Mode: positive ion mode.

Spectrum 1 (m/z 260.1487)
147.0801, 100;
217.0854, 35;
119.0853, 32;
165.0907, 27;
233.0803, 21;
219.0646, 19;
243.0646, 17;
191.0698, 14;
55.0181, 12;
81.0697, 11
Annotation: Composition C12H22NO5+; not identified further. Retention 220 s.
Assigned peaks: 55.0181 C3H3O+; 81.0697 C6H9+; 119.0853 C9H11+; 147.0801 C10H11O+; 165.0907 C10H13O2+ (C2H9NO3 lost)

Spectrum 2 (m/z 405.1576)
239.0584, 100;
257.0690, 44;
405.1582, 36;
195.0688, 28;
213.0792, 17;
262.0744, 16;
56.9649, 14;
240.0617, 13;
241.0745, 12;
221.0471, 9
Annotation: No annotation. Retention 221 s.

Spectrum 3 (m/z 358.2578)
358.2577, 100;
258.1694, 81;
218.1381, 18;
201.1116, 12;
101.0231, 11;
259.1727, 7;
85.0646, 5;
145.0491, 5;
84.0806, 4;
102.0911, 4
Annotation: Ion C19H36NO5+, likely [M+H]+ of C19H35NO5; structure open. Retention 224 s.
Candidates for C19H35NO5 [M+H]+, with the chance of each: CCCCOC(=O)CCC(=O)OCCN1C(C)(C)CC(O)CC1(C)C (in silico): 0.20; CC(C)COC(=O)CCC(=O)OCCN1C(C)(C)CC(O)CC1(C)C (in silico): 0.03; not listed: 0.77
Assigned peaks: 84.0806 C5H10N+; 85.0646 C5H9O+; 101.0231 C4H5O3+; 102.0911 C5H12NO+; 145.0491 C6H9O4+; 201.1116 C10H17O4+; 218.1381 C10H20NO4+; 258.1694 C13H24NO4+; 358.2577 C19H36NO5+ precursor

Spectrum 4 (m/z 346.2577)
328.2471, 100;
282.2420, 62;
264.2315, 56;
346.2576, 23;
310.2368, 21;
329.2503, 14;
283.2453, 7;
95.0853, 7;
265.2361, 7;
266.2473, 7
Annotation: Ion C18H36NO5+, likely [M+H]+ of C18H35NO5; structure open. Retention 222 s.
Assigned peaks: 95.0853 C7H11+; 264.2315 C17H30NO+ (CH6O4 lost); 266.2473 C17H32NO+ (CH4O4 lost); 282.2420 C17H32NO2+ (CH2O2 + H2O lost); 310.2368 C18H32NO3+ (2 H2O lost); 328.2471 C18H34NO4+ (H2O lost); 346.2576 C18H36NO5+ precursor

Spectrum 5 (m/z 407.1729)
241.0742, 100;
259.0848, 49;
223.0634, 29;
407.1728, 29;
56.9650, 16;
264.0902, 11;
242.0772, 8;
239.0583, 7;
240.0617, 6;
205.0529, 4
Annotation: No confident match or formula. Retention 219 s.

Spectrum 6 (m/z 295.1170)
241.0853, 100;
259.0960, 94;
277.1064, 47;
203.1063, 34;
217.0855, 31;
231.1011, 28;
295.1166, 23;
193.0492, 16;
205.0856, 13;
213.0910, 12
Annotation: Ion C15H19O6+, likely [M+H]+ of C15H18O6; structure open. Retention 224 s.
Candidates for C15H18O6 [M+H]+, with the chance of each: COc1cc(O)c2c(c1)C1CC(O)C(O)CC1(C)OC2=O: 0.29; Scytalol A, COc1cc(O)c2c(c1)C(O)C1CC(C)(O)OCC1C2=O: 0.03; not listed: 0.68
Assigned peaks: 193.0492 C10H9O4+; 203.1063 C13H15O2+ (C2H4O4 lost); 205.0856 C12H13O3+ (C3H6O3 lost); 213.0910 C14H13O2+ (CH6O4 lost); 217.0855 C13H13O3+ (C2H6O3 lost); 231.1011 C14H15O3+ (CH2O2 + H2O lost); 241.0853 C15H13O3+ (3 H2O lost); 259.0960 C15H15O4+ (2 H2O lost); 277.1064 C15H17O5+ (H2O lost); 295.1166 C15H19O6+ precursor

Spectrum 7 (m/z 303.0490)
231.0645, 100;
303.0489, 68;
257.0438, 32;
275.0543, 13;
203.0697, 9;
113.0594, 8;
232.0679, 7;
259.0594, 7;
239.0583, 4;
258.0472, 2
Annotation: Composition C15H11O7+; not identified further. Retention 222 s.
Assigned peaks: 203.0697 C12H11O3+ (C3O4 lost); 231.0645 C13H11O4+ (C2O3 lost); 257.0438 C14H9O5+ (CH2O2 lost); 259.0594 C14H11O5+ (CO2 lost); 275.0543 C14H11O6+ (CO lost); 303.0489 C15H11O7+ precursor

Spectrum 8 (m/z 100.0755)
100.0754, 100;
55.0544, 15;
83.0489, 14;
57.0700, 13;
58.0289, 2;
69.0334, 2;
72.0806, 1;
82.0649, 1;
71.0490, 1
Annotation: Composition C5H10NO+; not identified further. Retention 222 s.
Assigned peaks: 55.0544 C4H7+ (CH3NO lost); 57.0700 C4H9+ (HNCO lost); 58.0289 C2H4NO+ (C3H6 lost); 69.0334 C4H5O+ (CH5N lost); 71.0490 C4H7O+ (CH3N lost); 72.0806 C4H10N+ (CO lost); 82.0649 C5H8N+ (H2O lost); 83.0489 C5H7O+ (NH3 lost); 100.0754 C5H10NO+ precursor

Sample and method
Sample origin: Alternaria
Mass spectrometer: Q Exactive
Run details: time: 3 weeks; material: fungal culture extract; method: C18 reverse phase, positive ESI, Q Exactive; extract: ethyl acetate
Study: Chemical and Genetic Fungal Diversity
Repository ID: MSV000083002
